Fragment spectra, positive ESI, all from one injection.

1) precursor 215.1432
93.0700, 21 C7H9+; 95.0492, 98 C6H7O+; 105.0700, 23 C8H9+; 107.0856, 79 C8H11+; 109.0649, 34 C7H9O+; 119.0856, 21 C9H11+ (C6H8O lost); 133.1013, 22 C10H13+ (C5H6O lost); 145.0649, 89 C10H9O+ (C5H10 lost); 157.1013, 34 C12H13+ (C3H6O lost); 159.0806, 73 C11H11O+ (C4H8 lost); 173.0963, 26 C12H13O+ (C3H6 lost); 179.1068, 25; 197.1330, 19 C15H17+ (H2O lost); 215.1435, 100 C15H19O+ (precursor)
Interpretation: The ion is C15H19O+. Confidence 1.00. Observed at 3.9 min.

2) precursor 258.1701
103.0390, 19 C4H7O3+; 112.0758, 23; 145.1013, 15 C11H13+; 154.1227, 100 C9H16NO+; 159.1170, 16 C12H15+ (CH9NO4 lost); 163.1118, 19 C11H15O+ (C2H9NO3 lost); 205.1224, 50 C13H17O2+ (2 H2O + NH3 lost); 216.1231, 23 C10H18NO4+ (C3H6 lost); 223.0974, 25; 223.1316, 17; 223.1446, 22; 240.1727, 23; 241.1070, 28; 258.1700, 27 C13H24NO4+ (precursor)
Interpretation: The ion is C13H24NO4+. Confidence 0.99. Observed at 3.9 min.

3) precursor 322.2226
98.0964, 32 C6H12N+; 103.0390, 21 C4H7O3+; 114.0914, 8 C6H12NO+; 116.1070, 7 C6H14NO+; 138.1277, 8 C9H16N+; 156.1384, 100 C9H18NO+; 174.1489, 51 C9H20NO2+; 218.1420, 15; 218.1751, 90 C11H24NO3+; 236.1857, 25 C11H26NO4+ (C4H6O2 lost); 260.1859, 9 C13H26NO4+ (C2H6O2 lost); 262.1649, 8 C12H24NO5+ (C3H8O lost); 280.1756, 16 C12H26NO6+ (C3H6 lost); 322.2240, 100 C15H32NO6+ (precursor)
Interpretation: The ion is C15H32NO6+. Confidence 0.96. Observed at 3.9 min.

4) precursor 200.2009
100.1120, 35 C6H14N+; 142.1590, 100 C9H20N+ (C3H6O lost); 144.1383, 2; 162.1044, 2; 164.1014, 2; 200.2008, 34 C12H26NO+ (precursor)
Interpretation: Ion C12H26NO+, likely [M+H]+ of C12H25NO; structure open. Confidence 0.99. Observed at 3.9 min.
Ranked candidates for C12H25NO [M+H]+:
4-(dibutylamino)butan-2-one, CCCCN(CCCC)CCC(C)=O 0.39
something else 0.61

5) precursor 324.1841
98.0965, 22 C6H12N+; 103.0390, 36 C4H7O3+; 115.0994, 12; 142.1228, 23 C8H16NO+; 156.1385, 98 C9H18NO+; 160.0843, 14; 174.1490, 27 C9H20NO2+; 202.0947, 14; 204.1232, 28 C9H18NO4+; 218.1390, 37 C10H20NO4+; 220.1810, 15; 246.1702, 100 C12H24NO4+ (C2H6OS lost); 260.1859, 91 C13H26NO4+ (CH4OS lost); 324.1821, 41 C14H30NO5S+ (precursor)
Interpretation: Best formula C14H29NO5S as [M+H]+; not identified further. Observed at 4.0 min.

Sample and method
Source given for the study: environmental samples
Mass spectrometer: Q Exactive
Study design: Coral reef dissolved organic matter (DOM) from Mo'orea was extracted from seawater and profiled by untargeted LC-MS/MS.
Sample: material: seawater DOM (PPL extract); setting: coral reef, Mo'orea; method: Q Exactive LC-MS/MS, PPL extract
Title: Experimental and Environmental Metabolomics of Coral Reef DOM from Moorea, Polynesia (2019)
